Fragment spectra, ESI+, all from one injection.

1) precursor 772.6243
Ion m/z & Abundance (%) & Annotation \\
184.0735 & 100 & C5H15NO4P+ \\
341.3063 & 4 & C21H41O3+ \\
631.5584 & 19 &  \\
Result: ether phosphatidylcholine; PC O-36:2; C44H86NO7P; [M+H]+. Only the total of carbons and double bonds is known.

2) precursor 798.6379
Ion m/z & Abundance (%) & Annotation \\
184.0734 & 100 & C5H15NO4P+ \\
Result: Likely formula C46H88NO7P ([M+H]+, ion C46H89NO7P+). Class: Glycerophospholipids. Estimated probability 0.99.

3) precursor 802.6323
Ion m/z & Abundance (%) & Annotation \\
62.9185 & 3 &  \\
135.0993 & 4 &  \\
184.0734 & 100 & C5H15NO4P+ \\
188.2316 & 4 &  \\
244.1490 & 4 &  \\
299.0464 & 3 &  \\
Result: Lipid: PC 37:1 (C45H88NO8P, [M+H]+).

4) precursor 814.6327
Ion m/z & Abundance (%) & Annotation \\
184.0734 & 100 & C5H15NO4P+ \\
Result: Lipid PC 38:2 (C46H88NO8P, [M+H]+); chains and positions are not fixed. Estimated probability 0.97.

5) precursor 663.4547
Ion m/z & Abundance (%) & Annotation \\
439.2058 & 14 &  \\
495.2658 & 100 & C30H40O4P+ (C12H24 lost) \\
551.2440 & 4 &  \\
551.3284 & 88 & C34H48O4P+ (C8H16 lost) \\
607.3921 & 45 & C38H56O4P+ (C4H8 lost) \\
663.4514 & 7 & precursor \\
Result: C42H63O4P, seen as [M+H]+. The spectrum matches Tris(2,4-di-tert-butylphenyl)phosphate, CC(C)(C)c1ccc(OP(=O)(Oc2ccc(C(C)(C)C)cc2C(C)(C)C)Oc2ccc(C(C)(C)C)cc2C(C)(C)C)c(C(C)(C)C)c1 (MSI level 2). (Organic acids and derivatives / Organic phosphoric acids and derivatives).

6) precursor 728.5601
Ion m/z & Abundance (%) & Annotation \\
81.0700 & 7 & C6H9+ \\
95.0858 & 7 & C7H11+ \\
98.1146 & 6 &  \\
121.1014 & 6 & C9H13+ \\
174.8931 & 5 &  \\
212.1324 & 5 &  \\
245.2260 & 8 & C18H29+ \\
314.7134 & 5 &  \\
337.2744 & 100 & C21H37O3+ \\
339.2893 & 44 & C21H39O3+ \\
365.3029 & 20 &  \\
390.2749 & 11 &  \\
392.2940 & 37 &  \\
476.1502 & 6 &  \\
Result: Ion formula C41H79NO7P+; adduct and structure open. Class: Glycerophospholipids. Estimated probability 0.99.

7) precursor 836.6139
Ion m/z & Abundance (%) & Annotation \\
86.0962 & 12 & C5H12N+ \\
101.0083 & 9 &  \\
126.8777 & 9 &  \\
146.9816 & 100 & C2H5NaO4P+ \\
185.8493 & 8 &  \\
205.8907 & 9 &  \\
357.0241 & 10 &  \\
543.4643 & 12 &  \\
630.7338 & 11 &  \\
631.3533 & 10 &  \\
631.5632 & 13 & C39H76NaO4+ \\
653.5497 & 94 &  \\
777.5401 & 46 & C43H79NaO8P+ (C3H9N lost) \\
836.6173 & 16 & precursor \\
Result: Lipid PC 38:2 (C46H88NO8P, [M+Na]+); chains and positions are not fixed. Another ion of the same compound would help confirm this. Estimated probability 0.90.

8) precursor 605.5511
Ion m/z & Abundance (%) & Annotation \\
57.0702 & 9 & C4H9+ \\
71.0854 & 8 & C5H11+ \\
81.0702 & 19 & C6H9+ \\
95.0854 & 14 & C7H11+ \\
97.1012 & 8 & C7H13+ \\
109.1013 & 9 & C8H13+ \\
317.0523 & 6 &  \\
428.1179 & 6 &  \\
521.8342 & 7 &  \\
605.5480 & 100 & precursor \\
Result: Ion formula C39H73O4+; adduct and structure open. Class: Glycerolipids. Estimated probability 0.99.

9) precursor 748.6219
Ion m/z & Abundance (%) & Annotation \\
184.0734 & 100 & C5H15NO4P+ \\
607.5573 & 26 &  \\
Result: Level 3: PC O-34:0 | C42H86NO7P | [M+H]+.

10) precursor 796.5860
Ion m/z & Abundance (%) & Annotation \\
184.0735 & 100 & C5H15NO4P+ \\
367.3197 & 3 &  \\
655.5656 & 6 & C43H75O4+ (C2H8NO4P lost) \\
Result: Ion formula C45H83NO8P+; adduct and structure open. Class: Glycerophospholipids. Estimated probability 1.00.

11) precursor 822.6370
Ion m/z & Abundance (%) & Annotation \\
184.0734 & 100 & C5H15NO4P+ \\
681.5860 & 10 &  \\
Result: Lipid: PC O-40:5 (C48H88NO7P, [M+H]+).

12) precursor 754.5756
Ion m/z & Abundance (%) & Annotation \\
67.0545 & 7 & C5H7+ \\
81.0700 & 10 & C6H9+ \\
93.0700 & 7 & C7H9+ \\
95.0856 & 12 & C7H11+ \\
107.0857 & 6 & C8H11+ \\
109.1014 & 6 & C8H13+ \\
121.1013 & 7 & C9H13+ \\
135.1172 & 5 & C10H15+ \\
279.2680 & 5 & C19H35O+ \\
363.2893 & 70 & C23H39O3+ \\
364.2609 & 24 & C18H39NO4P+ \\
365.3045 & 6 & C23H41O3+ \\
391.3208 & 100 & C25H43O3+ \\
392.2917 & 18 & C20H43NO4P+ \\
Result: Ion formula C43H81NO7P+; adduct and structure open. Class: Glycerophospholipids. Estimated probability 1.00.

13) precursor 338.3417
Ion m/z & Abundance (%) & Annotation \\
57.0704 & 12 & C4H9+ \\
69.0700 & 11 & C5H9+ \\
81.0699 & 12 & C6H9+ \\
83.0856 & 19 & C6H11+ \\
95.0854 & 12 & C7H11+ \\
97.1013 & 24 & C7H13+ \\
109.1012 & 9 & C8H13+ \\
111.1168 & 18 & C8H15+ \\
121.1012 & 9 & C9H13+ \\
135.1169 & 16 & C10H15+ \\
149.1326 & 12 & C11H17+ (C11H27NO lost) \\
303.3047 & 35 & C22H39+ (H2O + NH3 lost) \\
321.3152 & 37 & C22H41O+ (NH3 lost) \\
338.3417 & 100 & precursor \\
Result: Lipid FA 22:1 amide (C22H43NO, [M+H]+), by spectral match. Class: fatty acid amide.

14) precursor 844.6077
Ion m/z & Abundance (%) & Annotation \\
77.9678 & 4 &  \\
81.0702 & 4 &  \\
88.1122 & 7 & C5H14N+ \\
138.9050 & 4 &  \\
184.0737 & 23 &  \\
188.1527 & 5 &  \\
659.5979 & 100 & C43H79O4+ (C3H8NO6P lost) \\
688.1814 & 5 &  \\
Result: Level 3: PS 40:2 | C46H86NO10P | [M+H]+.

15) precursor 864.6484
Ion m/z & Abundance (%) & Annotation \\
86.0964 & 4 &  \\
184.0734 & 100 & C5H15NO4P+ \\
Result: phosphatidylcholine; PC 42:5; C50H90NO8P; [M+H]+.

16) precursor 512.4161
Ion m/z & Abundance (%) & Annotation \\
55.0124 & 7 &  \\
59.0606 & 17 &  \\
66.9743 & 7 &  \\
71.0854 & 8 & C5H11+ \\
89.0599 & 83 & C4H9O2+ \\
111.0295 & 7 & C2H7O5+ \\
133.0857 & 100 & C6H13O3+ \\
177.1123 & 17 & C8H17O4+ \\
211.1326 & 8 & C12H19O3+ \\
256.2635 & 15 & C16H34NO+ \\
283.2634 & 17 &  \\
327.2015 & 78 & C14H31O8+ (C12H27N lost) \\
418.6997 & 10 &  \\
Result: Likely formula C26H54O8 ([M+NH4]+, ion C26H58NO8+). Estimated probability 0.93.
Possible structures for C26H54O8 [M+NH4]+ (probability): Dodecylheptaglycol, CCCCCCCCCCCCOCCOCCOCCOCCOCCOCCOCCO: 0.30 | CCCCCCCCCCC(C)OCCOCCOCCOCCOCCOCCOCCO (in silico): 0.05 | something else: 0.65

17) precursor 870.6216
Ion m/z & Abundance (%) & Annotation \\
81.0875 & 6 &  \\
95.0853 & 7 & C7H11+ \\
163.8635 & 7 &  \\
204.0956 & 7 &  \\
260.2199 & 7 &  \\
264.7328 & 8 &  \\
322.7579 & 8 &  \\
685.6132 & 100 & C45H81O4+ (C3H8NO6P lost) \\
Result: [M+H]+ of PS 42:3, C48H88NO10P (rule-based lipid annotation). Sum composition; the individual chains are not resolved.

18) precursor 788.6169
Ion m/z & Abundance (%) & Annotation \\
184.0734 & 100 & C5H15NO4P+ \\
Result: Likely formula C44H86NO8P ([M+H]+, ion C44H87NO8P+). Class: Glycerophospholipids. Estimated probability 0.99.

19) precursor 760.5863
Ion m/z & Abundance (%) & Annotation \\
184.0734 & 100 & C5H15NO4P+ \\
Result: Likely formula C42H82NO8P ([M+H]+, ion C42H83NO8P+). Class: Glycerophospholipids. Estimated probability 0.94.

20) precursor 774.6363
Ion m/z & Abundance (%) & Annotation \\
184.0735 & 100 & C5H15NO4P+ \\
631.5630 & 4 &  \\
632.5715 & 5 &  \\
633.5735 & 40 &  \\
Result: ether phosphatidylcholine; PC O-36:1; C44H88NO7P; [M+H]+. Only the total of carbons and double bonds is known.

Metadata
Organism or sample type: Homo sapiens
Acquired on: Thermo Q Exactive Orbitrap
Run details: material: LNCaP AI cells; method: positive polarity, reversed-phase C18; extract: butanol-methanol (1:1); strain: LNCaP AI; chromatography: Reversed phase; Acquity CSH C18 (100 x 2.1mm, 1.7um)
Title: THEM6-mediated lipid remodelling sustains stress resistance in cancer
